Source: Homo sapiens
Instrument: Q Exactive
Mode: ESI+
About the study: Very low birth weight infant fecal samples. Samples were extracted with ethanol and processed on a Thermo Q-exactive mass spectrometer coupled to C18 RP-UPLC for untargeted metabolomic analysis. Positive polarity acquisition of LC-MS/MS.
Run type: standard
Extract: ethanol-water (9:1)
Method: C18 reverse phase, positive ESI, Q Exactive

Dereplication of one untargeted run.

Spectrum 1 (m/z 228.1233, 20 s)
228.123 999 C11H18NO4+ (precursor)
178.087 880 C10H12NO2+ (loss of CH6O2)
168.102 346 C9H14NO2+ (loss of C2H4O2)
109.101 152 C8H13+
210.113 132 C11H16NO3+ (loss of H2O)
149.060 115 C9H9O2+ (loss of C2H9NO2)
167.054 93
151.112 93 C10H15O+ (loss of CH3NO3)
123.081 54 C8H11O+
181.050 49
100.112 43 C6H14N+
95.086 41 C7H11+
200.919 40
179.090 40
107.086 36 C8H11+
125.097 32
209.152 32
109.065 30
Best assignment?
Composition C11H18NO4+; not identified further. (p = 1.00)

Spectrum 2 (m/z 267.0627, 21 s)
249.052 999 C14H10NaO3+ (loss of H2O)
136.062 771
231.043 266
199.008 183
213.031 173
164.107 154
59.050 152 C3H7O+
267.063 143 C14H12NaO4+ (precursor)
55.018 124 C3H3O+
208.097 68
192.102 68
224.129 60
250.055 58
159.021 57
99.044 54 C5H7O2+
227.002 54
209.118 53
144.998 52
What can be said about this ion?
Composition C14H12NaO4+; not identified further. Another ion of the same compound would help confirm this. (p = 0.95)

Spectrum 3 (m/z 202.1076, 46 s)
156.102 999 C8H14NO2+ (loss of CH2O2)
157.106 102
202.108 100 C9H16NO4+ (precursor)
71.050 92 C4H7O+
70.066 72 C4H8N+
86.060 65 C4H8NO+
87.044 63
83.049 27
184.097 25 C9H14NO3+ (loss of H2O)
What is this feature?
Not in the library, but it fragments like Levetiracetam acid (CCC(C(=O)O)N1CCCC1=O) offset by +30.0106 = +CH2O. So [M+H]+ of C9H15NO4. The formula is firmer than the structure.

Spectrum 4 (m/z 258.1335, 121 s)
240.123 999 C12H18NO4+ (loss of H2O)
101.060 940 C5H9O2+
226.108 825 C11H16NO4+ (loss of CH4O)
140.068 402
258.134 180 C12H20NO5+ (precursor)
59.050 165 C3H7O+
241.126 113
227.110 94
212.070 61
98.060 41 C5H8NO+
124.076 41 C7H10NO+
97.064 34
240.161 31
193.122 31
152.107 30
141.091 28
137.060 28
102.063 27
What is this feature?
Best ion formula, uncertain: C12H20NO5+. (p = 0.50).
Chance of each structure for C12H19NO5 [M+H]+: COC(=O)CCCN(C)C(=O)C(C)=C(C)C(=O)O: 6%; COC(=O)C1CCCN1C(=O)C(C)C(C)C(=O)O: 4%; COC(=O)CCCNC(=O)C1C(C(=O)O)C1(C)C: 3%; none of these: 87%

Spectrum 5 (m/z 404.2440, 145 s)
404.244 999 C23H34NO5+ (precursor)
102.091 241 C5H12NO+
58.066 172 C3H8N+
135.081 147 C9H11O+
173.096 133 C12H13O+
84.081 121 C5H10N+
80.948 62
209.118 61 C12H17O3+
303.076 17
103.094 17
Which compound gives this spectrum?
Likely formula C23H33NO5 ([M+H]+, ion C23H34NO5+). Class: Benzene and substituted derivatives. (p = 1.00).
Chance of each structure for C23H33NO5 [M+H]+: CN(C)CC(O)COc1ccc(C(C)(C)c2ccc(OCC(O)CO)cc2)cc1 (in silico): 17%; CCNCC(O)COc1ccc(C(C)(C)c2ccc(OCC(O)CO)cc2)cc1 (in silico): 6%; none of these: 77%

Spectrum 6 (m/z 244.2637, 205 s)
244.264 999 C15H34NO+ (precursor)
62.061 251 C2H8NO+
57.070 147 C4H9+
71.086 92 C5H11+
85.101 73 C6H13+
107.967 65
226.082 35
95.086 30 C7H11+
125.096 21
90.977 18
226.181 18
212.040 18
205.063 18
189.112 17
Annotation?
Likely formula C15H33NO ([M+H]+, ion C15H34NO+). (p = 0.95).
Chance of each structure for C15H33NO [M+H]+: 2-(tridecan-2-ylamino)ethanol, CCCCCCCCCCCC(C)NCCO: 15%; none of these: 85%

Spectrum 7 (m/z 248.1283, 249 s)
248.128 999 C14H18NO3+ (precursor)
216.102 572 C13H14NO2+ (loss of CH4O)
188.071 196 C11H10NO2+ (loss of C3H8O)
234.113 185 C13H16NO3+ (loss of CH2)
124.087 156
217.105 93
220.097 52 C12H14NO3+ (loss of C2H4)
235.116 28
189.074 25
193.122 22
206.081 21
Which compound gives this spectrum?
Likely formula C14H17NO3 ([M+H]+, ion C14H18NO3+). (p = 0.90)

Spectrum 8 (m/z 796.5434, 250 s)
89.060 999 C4H9O2+
133.086 637 C6H13O3+
57.070 409 C4H9+
87.044 214 C4H7O2+
277.218 214 C18H29O2+
233.190 182 C16H25O+
177.112 173 C8H17O4+
121.065 105 C8H9O+
147.080 103 C10H11O+
165.091 51 C10H13O2+
500.476 49
226.106 46
216.008 40
64.995 40
Identity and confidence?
Likely formula C40H74O14 ([M+NH4]+, ion C40H78NO14+). Class: Benzene and substituted derivatives. (p = 0.96).
Chance of each structure for C40H74O14 [M+NH4]+: Triton X-100.13, CC(C)(C)CC(C)(C)c1ccc(OCCOCCOCCOCCOCCOCCOCCOCCOCCOCCOCCOCCOCCO)cc1: 48%; CCCCCCCCc1ccc(OCCOCCOCCOCCOCCOCCOCCOCCOCCOCCOCCOCCOCCO)cc1: 15%; none of these: 37%

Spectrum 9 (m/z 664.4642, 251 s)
89.060 999 C4H9O2+
133.086 606 C6H13O3+
57.070 370 C4H9+
233.190 228 C16H25O+
277.215 214 C18H29O2+
121.065 171 C8H9O+
147.081 151 C10H11O+
87.044 151 C4H7O2+
177.112 133 C8H17O4+
165.091 129 C10H13O2+
131.071 53 C6H11O3+
447.345 44
193.122 37
209.117 35
348.152 34
326.851 32
149.097 31
191.108 29
Identity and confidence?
Likely formula C34H62O11 ([M+NH4]+, ion C34H66NO11+). (p = 0.98).
Chance of each structure for C34H62O11 [M+NH4]+: Oxtoxynol-10, CC(C)(C)CC(C)(C)c1ccc(OCCOCCOCCOCCOCCOCCOCCOCCOCCOCCO)cc1: 48%; CCCCCCCCc1ccc(OCCOCCOCCOCCOCCOCCOCCOCCOCCOCCO)cc1: 10%; none of these: 42%

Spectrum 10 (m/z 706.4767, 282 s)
73.029 999 C3H5O2+
184.074 745 C5H15NO4P+
89.060 315
71.086 213 C5H11+
133.086 200
291.232 170 C19H31O2+
85.101 164 C6H13+
247.206 72 C17H27O+
87.045 66 C4H7O2+
121.065 63 C8H9O+
147.081 60 C10H11O+
90.977 53
57.071 52 C4H9+
158.964 50
226.952 45
86.097 44 C5H12N+
162.998 43
480.889 42
Identity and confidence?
ether phosphatidylcholine; PC O-32:7; C40H68NO7P; [M+H]+.

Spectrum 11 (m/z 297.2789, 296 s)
297.278 999 C19H37O2+ (precursor)
95.086 664 C7H11+
69.070 583 C5H9+
81.070 581 C6H9+
83.086 495 C6H11+
109.101 478 C8H13+
90.977 395
57.070 390 C4H9+
123.117 309 C9H15+
97.101 280 C7H13+
80.948 279
256.263 272
85.065 261 C5H9O+
71.086 260 C5H11+
107.086 119 C8H11+
82.945 118
149.133 118 C11H17+
121.102 117 C9H13+
Which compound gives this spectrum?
Likely formula C19H36O2 ([M+H]+, ion C19H37O2+). (p = 0.75)

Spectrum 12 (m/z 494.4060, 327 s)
89.060 999
133.086 582
73.029 524 C3H5O2+
239.149 316 C10H23O6+
57.070 261 C4H9+
71.086 223 C5H11+
85.102 215 C6H13+
449.385 123 C25H53O6+ (loss of CH3NO)
450.383 57
97.101 55 C7H13+
83.086 48 C6H11+
177.112 44
73.065 39
146.134 36
81.070 33
151.097 33
69.070 32
189.869 31
What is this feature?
Likely formula C26H52O7 ([M+NH4]+, ion C26H56NO7+). Class: Carboxylic acids and derivatives. (p = 0.91).
Chance of each structure for C26H52O7 [M+NH4]+: CCCCCCCCCCCCCCCOCCOCCOCCOCCOCCOC=O (in silico): 9%; CCCCCCCCCCCCCCCC(=O)OCCOCCOCCOCCOCCO: 5%; none of these: 86%
